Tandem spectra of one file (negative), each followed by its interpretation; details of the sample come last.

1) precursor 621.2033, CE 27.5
	279.1082, 1000 (C11H19O8-)
	179.0348, 850 (C9H7O4-)
	341.0875, 848 (C15H17O9-)
	99.0451, 785 (C5H7O2-)
	161.0244, 776 (C9H5O3-)
	57.0345, 468 (C3H5O-)
	135.0450, 373 (C8H7O2-)
	59.0138, 283 (C2H3O2-)
	125.0243, 159 (C6H5O3-)
	135.0664, 55 (C5H11O4-)
	161.0449, 52 (C6H9O5-)
	101.0240, 49 (C4H5O3-)
	311.3264, 33
	96.9594, 32
Assignment: Ion formula C26H37O17-; adduct and structure open. (p = 0.97).

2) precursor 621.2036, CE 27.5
	161.0243, 1000 (C9H5O3-)
	341.0877, 785 (C15H17O9-)
	179.0348, 475 (C9H7O4-)
	279.1087, 240 (C11H19O8-)
	135.0449, 189 (C8H7O2-)
	117.0558, 85 (C5H9O3-)
	179.0558, 72 (C6H11O6-)
	99.0449, 55 (C5H7O2-)
	161.0449, 30
	59.0138, 24
	87.0086, 23
	57.0345, 20
	96.9599, 20
Assignment: Ion formula C26H37O17-; adduct and structure open. (p = 0.97).

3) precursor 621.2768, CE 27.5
	621.2770, 1000 (C28H45O15- (precursor))
	59.0138, 773 (C2H3O2-)
	71.0137, 376 (C3H3O2-)
	101.0244, 371 (C4H5O3-)
	579.2664, 324 (C26H43O14-)
	113.0243, 313 (C5H5O3-)
	89.0244, 252 (C3H5O3-)
	459.2247, 197 (C22H35O10-)
	85.0292, 178 (C4H5O2-)
	161.0454, 171 (C6H9O5-)
	219.1387, 170 (C14H19O2-)
	73.0295, 127 (C3H5O2-)
	125.0243, 86 (C6H5O3-)
	399.2027, 81 (C20H31O8-)
Assignment: Ion formula C28H45O15-; adduct and structure open. (p = 0.98).

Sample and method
Species named by the depositors: Selaginella moellendorffii
Mass spectrometer: Q Exactive
Dataset: Reference metabolome of Selaginella moellendorffii, several tissues, redundant spectra removed
